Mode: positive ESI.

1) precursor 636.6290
264.2678 100 C18H34N+
282.2774 19
252.2697 14 C17H34N+
618.6102 13
600.6163 6
265.2600 4
Result: Cer 18:1;O2/23:0, C41H81NO3, [M+H]+; ceramide by its class-specific fragments. Double-bond positions are not determined. Retention 8.1 min.

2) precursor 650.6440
264.2672 100 C18H34N+
632.6251 19
282.2797 16 C18H36NO+
252.2736 9
292.2999 6 C20H38N+
614.6181 4
121.0940 3
254.2483 3
82.0658 3
Result: Head-group and chain ions give ceramide: Cer 18:1;O2/24:0, C42H83NO3, [M+H]+. Double-bond positions are not determined. Retention 8.5 min.

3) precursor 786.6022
184.0742 100 C5H15NO4P+
786.5943 57 C44H85NO8P+ precursor
184.1342 24 C10H18NO2+
429.3022 19
457.1928 14
184.8079 11
398.9176 11
146.0630 8
174.2202 7
443.0207 6
339.0503 6
627.5376 6 C41H71O4+
121.1607 6
615.7927 5
154.0428 5
629.3087 5
562.2629 5
437.0844 5
492.5743 5
471.0185 4
319.3758 4
422.4932 4
413.7320 4
655.1006 4
766.6893 4
197.0369 4 C9H10O3P+
489.0601 4
188.8513 4
321.7720 4
331.7603 4
334.6646 4
70.8806 4
461.6989 4
Result: Lipid: PC 36:2 (C44H84NO8P, [M+H]+). Sum composition; the individual chains are not resolved. Retention 8.6 min.

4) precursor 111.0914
81.0438 100 C4H5N2+ (loss of C2H6)
111.0928 75 C6H11N2+ precursor
96.0692 55
56.0503 38 C3H6N+ (loss of C3H5N)
95.0612 12 C5H7N2+ (loss of CH4)
44.9381 9
80.9615 9
Result: Composition C6H11N2+; not identified further. Class: Azoles. Estimated probability 1.00. Retention 8.8 min.

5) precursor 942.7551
621.4897 100 C41H65O4+
942.7525 33 C61H100NO6+ precursor
623.5024 32 C41H67O4+
360.2509 16
201.1555 15
81.0730 14
147.1196 14
433.3422 13
269.2245 13
400.8476 13
564.5266 12 C40H68O+•
803.4318 11
151.1544 9
319.2537 8
161.1328 8 C12H17+
622.4978 8 C44H64NO+
337.3189 8
523.5116 7
435.9283 7
434.9097 6
647.4913 6
337.2758 6
571.4396 5
223.2104 5
57.9167 5
247.0544 5
747.5920 5 C49H79O5+
444.0009 5
444.7518 5
511.3606 5
645.4834 5
279.0104 5
647.5286 5
924.1465 5
117.0694 5 C9H9+
622.8240 4
Result: [M+NH4]+ of TG 58:11, C61H96O6 (rule-based lipid annotation). Sum composition; the individual chains are not resolved. Retention 9.2 min.

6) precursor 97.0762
56.0501 100 C3H6N+ (loss of C2H3N)
97.0759 35 C5H9N2+ precursor
80.0488 33 C5H6N+ (loss of NH3)
80.0678 18
53.9521 10
56.0850 9
72.9024 7
Result: Composition C5H9N2+; not identified further. Estimated probability 0.97. Retention 9.3 min.

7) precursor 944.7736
623.5011 100 C41H67O4+
337.2728 25 C21H37O3+
944.7679 18 C61H102NO6+ precursor
269.2261 16 C20H29+
203.1765 16
287.2354 15 C20H31O+
647.5077 15 C43H67O4+
285.2213 8 C20H29O+
927.7372 7
133.1020 6 C10H13+
624.5093 6
337.3312 5
177.1599 4
623.6473 4
199.1483 3
287.1905 3
147.1110 3
43.0543 3
57.0681 3
Result: Lipid: TG 58:10 (C61H98O6, [M+NH4]+). Retention 9.5 min.

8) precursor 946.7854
625.5178 100 C41H69O4+
946.7721 51
649.5267 41 C39H71NO6+•
623.4978 31
929.7610 26 C61H101O6+ (loss of NH3)
363.2889 23 C23H39O3+
343.2595 22
287.2416 22
255.2073 20
271.2493 19
135.1144 19
203.1737 17
600.4752 15
626.5073 13 C44H66O2+•
669.5373 13
71.0909 13
509.0766 11
361.2643 11
608.5714 11
289.2531 10 C20H33O+
64.9727 10
566.8906 9
389.2520 9
337.2893 8 C25H37+
459.3566 8
157.0887 8
255.9758 8
269.1784 7
105.0727 7
679.9673 7
119.0899 6
499.1482 6
628.5359 6
817.3932 6
255.2485 6
315.2639 6
Result: Composition C61H104NO6+; not identified further. Class: Glycerolipids. Estimated probability 0.96. Retention 9.8 min.

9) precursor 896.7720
599.5022 100 C39H67O4+
879.7396 16 C57H99O6+ (loss of NH3)
896.7773 11 C57H102NO6+ precursor
337.2646 7
263.2400 4
600.5164 4
Result: triacylglycerol; TG 54:6; C57H98O6; [M+NH4]+. Retention 9.8 min.

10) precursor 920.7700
599.5082 100 C42H65NO+•
601.4990 44 C42H65O2+
623.5025 39 C41H67O4+
261.2252 30
343.2680 26
121.0985 23
131.0817 23
135.0765 22
203.1945 19
903.7544 18
335.2603 17 C24H33N+•
600.5069 14
203.1667 14 C14H21N+•
159.1146 14
356.1826 14
287.2359 13 C20H31O+
267.2213 13
716.6756 13 C43H90NO6+
81.0677 11
233.1890 10 C16H25O+
625.5193 9 C41H69O4+
199.1521 9
269.2267 9 C20H29+
391.2916 8
215.1828 8
525.4635 8 C36H61O2+
499.3771 7 C32H51O4+
263.9364 7
453.7116 7
865.5119 6
87.0554 6
601.6232 6
538.3342 5
768.9656 5
99.0506 5
247.1717 5
Result: Composition C59H102NO6+; not identified further. Class: Glycerolipids. Estimated probability 0.99. Retention 9.8 min.

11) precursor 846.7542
573.4876 100 C37H65O4+
549.4855 89 C35H65O4+
575.5067 66 C37H67O4+
547.4688 49
601.5087 35 C38H67NO4+•
576.5067 28
313.2725 21 C19H37O3+
186.0592 19
829.7088 18
545.4630 18
263.2354 16 C18H31O+
109.1038 16
577.5154 15
828.8691 14
735.7888 14
752.6823 13
506.8564 11
184.0736 11 C9H12O4+•
83.0822 9
549.6152 9
597.9646 9
578.5266 9
311.2523 9
579.2782 9
186.1137 7
535.5886 7
689.6199 7
829.8109 7
589.5103 7
598.0493 6
661.4071 6
558.2798 6
395.2361 6
383.2375 6
141.8782 6
499.2127 5
Result: Composition C53H100NO6+; not identified further. Class: Glycerolipids. Estimated probability 0.99. Retention 10.2 min.

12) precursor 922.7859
601.5200 100 C39H69O4+
603.5267 64
922.7853 31 C59H104NO6+ precursor
337.2680 20
341.3055 19 C21H41O3+
623.5003 19 C41H67O4+
203.1814 18
621.4866 17 C41H65O4+
287.2391 17
625.5215 15 C41H69O4+
905.7498 11
175.1529 11
111.1138 10
294.2209 10 C21H28N+
499.3803 9 C32H51O4+
649.5280 9
203.1399 9
313.2682 8
186.0789 8
269.2193 8
185.1182 8 C10H17O3+
57.0705 7 C4H9+
315.3033 7 C23H39+
185.1435 7
285.2169 7
599.5280 7
625.5732 7 C39H77O5+
257.1845 6
95.0835 6
335.2427 6 C17H35O6+
135.1143 6
594.9536 6
125.0937 6
143.0791 6
314.2841 6 C22H36N+
225.9668 5
Result: Level 3: TG 56:7 | C59H100O6 | [M+NH4]+. Retention 10.2 min.

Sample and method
Species: Canis lupus familiaris
Sample: method: LC-QTOF CSH column, positive mode, MS/MS; material: duodenum contents (pooled)
Dataset: Metabolomics Workbench ST000328 - GNPS - Primary metabolites at different points along dog gastrointestinal tract (CSH chromatography)
Keywords: Metabolomics Workbench, ST000328, Metabolomics
